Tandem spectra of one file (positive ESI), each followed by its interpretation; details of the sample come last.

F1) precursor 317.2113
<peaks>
81.0700[11] [C6H9+]
93.0699[11] [C7H9+]
95.0855[24] [C7H11+]
105.0699[10] [C8H9+]
107.0855[47] [C8H11+]
109.1012[9] [C8H13+]
111.0441[9] [C6H7O2+]
119.0856[10] [C9H11+]
121.1012[41] [C9H13+]
123.1168[17] [C9H15+]
135.1168[21] [C10H15+]
153.0547[100] [C8H9O3+]
175.1482[9] [C13H19+]
177.1638[49] [C13H21+]
187.1117[12] [C13H15O+]
201.1274[19] [C14H17O+]
211.1119[13]
229.1224[20] [C15H17O2+ (C5H12O lost)]
271.2054[21] [C19H27O+ (CH2O2 lost)]
281.1897[19] [C20H25O+ (2 H2O lost)]
299.2002[42] [C20H27O2+ (H2O lost)]
317.2107[20] [C20H29O3+ precursor]
</peaks>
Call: The ion is C20H29O3+. RT 627 s.

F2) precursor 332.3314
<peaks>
91.0543[40] [C7H7+]
141.1273[1]
240.2686[25] [C16H34N+ (C7H8 lost)]
279.2314[1]
332.3310[100] [C23H42N+ precursor]
</peaks>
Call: Benzyl-dimethyl-tetradecylammonium, CCCCCCCCCCCCCC[N+](C)(C)Cc1ccccc1 or a close isomer (C23H42N, [M]+). Likely class: Benzene and substituted derivatives. RT 628 s.
Chance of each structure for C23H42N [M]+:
Benzyl-dimethyl-tetradecylammonium, CCCCCCCCCCCCCC[N+](C)(C)Cc1ccccc1 95%
not listed 5%

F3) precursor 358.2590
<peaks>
81.0702[6] [C6H9+]
95.0856[6] [C7H11+]
107.0855[7] [C8H11+]
133.1011[7] [C10H13+]
147.1169[6] [C11H15+]
161.0961[11] [C11H13O+]
189.1640[7] [C14H21+]
199.1482[10]
213.1640[8] [C16H21+]
217.1590[19]
231.1743[29] [C16H23O+]
235.1694[10]
241.1587[14] [C17H21O+]
249.1849[37] [C16H25O2+]
259.1692[87] [C17H23O2+ (C2H13NO3 lost)]
263.2006[47] [C17H27O2+ (C2H9NO3 lost)]
267.1959[10] [C16H27O3+ (C3H9NO2 lost)]
273.1850[8] [C18H25O2+ (CH11NO3 lost)]
277.1796[42] [C17H25O3+ (C2H11NO2 lost)]
291.1951[42] [C18H27O3+ (CH9NO2 lost)]
309.2057[100] [C18H29O4+ (CH7NO lost)]
341.2343[7]
</peaks>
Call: Ion C19H36NO5+, likely [M+NH4]+ of C19H32O5; structure open. RT 623 s.

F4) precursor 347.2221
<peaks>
81.0701[21] [C6H9+]
95.0856[21] [C7H11+]
97.0648[59] [C6H9O+]
107.0856[22] [C8H11+]
119.0856[24] [C9H11+]
129.0698[41] [C10H9+]
143.0856[29] [C11H11+]
145.1011[21]
157.1013[100] [C12H13+]
159.1169[22] [C12H15+]
167.0855[24] [C13H11+]
169.1012[20] [C13H13+]
171.1167[40] [C13H15+]
181.1013[25] [C14H13+]
183.1170[26] [C14H15+]
185.0963[39] [C13H13O+]
199.1119[22] [C14H15O+]
269.1899[26] [C19H25O+ (C2H6O3 lost)]
297.1844[44] [C20H25O2+ (CH6O2 lost)]
315.1946[58] [C20H27O3+ (CH4O lost)]
329.2115[32] [C21H29O3+ (H2O lost)]
347.2216[63] [C21H31O4+ precursor]
</peaks>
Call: The ion is C21H31O4+. RT 624 s.

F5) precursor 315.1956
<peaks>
105.0700[4] [C8H9+]
107.0855[18] [C8H11+]
111.0441[6] [C6H7O2+]
121.1012[5] [C9H13+]
135.0805[5] [C9H11O+]
145.1012[6]
151.0755[18] [C9H11O2+]
157.1013[10] [C12H13+]
159.1169[6] [C12H15+]
171.1169[8] [C13H15+]
173.1327[4] [C13H17+]
185.0962[23] [C13H13O+]
191.1430[15] [C13H19O+]
199.1117[8] [C14H15O+]
227.1069[5] [C15H15O2+ (C5H12O lost)]
245.1172[5] [C15H17O3+ (C5H10 lost)]
255.1744[7] [C18H23O+ (C2H4O2 lost)]
259.1328[5] [C16H19O3+ (C4H8 lost)]
269.1898[6] [C19H25O+ (CH2O2 lost)]
271.2055[5] [C19H27O+ (CO2 lost)]
297.1847[5] [C20H25O2+ (H2O lost)]
315.1954[100] [C20H27O3+ precursor]
</peaks>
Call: The ion is C20H27O3+. RT 635 s.

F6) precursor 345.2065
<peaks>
81.0701[33] [C6H9+]
93.0699[36] [C7H9+]
95.0855[32] [C7H11+]
105.0700[24] [C8H9+]
107.0855[29] [C8H11+]
109.1012[24] [C8H13+]
119.0856[34] [C9H11+]
121.1011[40] [C9H13+]
133.1013[33] [C10H13+]
145.1013[32]
147.1168[24] [C11H15+]
157.1010[30] [C12H13+]
183.1166[29] [C14H15+]
253.1589[24] [C18H21O+ (C3H8O3 lost)]
263.2007[50] [C17H27O2+ (C4H2O2 lost)]
267.1743[45] [C19H23O+ (C2H6O3 lost)]
271.1696[33] [C18H23O2+ (C3H6O2 lost)]
285.1846[30] [C19H25O2+ (C2H4O2 lost)]
295.1700[25] [C20H23O2+ (CH6O2 lost)]
313.1792[51] [C20H25O3+ (CH4O lost)]
327.1954[37] [C21H27O3+ (H2O lost)]
345.2059[100] [C21H29O4+ precursor]
</peaks>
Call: Best ion formula, uncertain: C21H29O4+. RT 627 s.

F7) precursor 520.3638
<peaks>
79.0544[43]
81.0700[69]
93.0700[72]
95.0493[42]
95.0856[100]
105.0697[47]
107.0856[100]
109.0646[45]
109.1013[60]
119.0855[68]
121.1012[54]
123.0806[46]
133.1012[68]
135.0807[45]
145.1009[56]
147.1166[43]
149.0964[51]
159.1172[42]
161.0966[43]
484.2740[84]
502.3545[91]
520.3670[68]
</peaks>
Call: No confident match or formula. RT 625 s.

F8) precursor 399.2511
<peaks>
81.0700[5]
83.0857[25] [C6H11+]
93.0700[4]
95.0857[5]
97.0648[4]
98.9843[15] [H4O4P+]
101.0962[31] [C6H13O+]
105.0701[4]
107.0857[5]
109.1012[5]
119.0857[5]
121.1015[4]
123.0804[4]
125.0001[6] [C2H6O4P+]
133.1012[6]
135.0806[4]
143.0105[14] [C2H8O5P+]
145.1013[5]
159.1168[4]
199.0730[100] [C6H16O5P+]
299.1616[38] [C12H28O6P+]
399.2518[18] [C18H40O7P+ precursor]
</peaks>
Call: C18H39O7P, [M+H]+: Tri(butoxyethyl)phosphate or an isomer (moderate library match). CCCCOCCOP(=O)(OCCOCCCC)OCCOCCCC. Belongs to Organic acids and derivatives / Organic phosphoric acids and derivatives. RT 626 s.

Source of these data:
Source given for the study: environmental samples
Mass spectrometer: Q Exactive
Extract: solid phase extraction (PPL), methanol
Material: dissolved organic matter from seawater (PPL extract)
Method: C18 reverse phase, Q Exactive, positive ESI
Data set: Lab ETNP 2017 and 2018
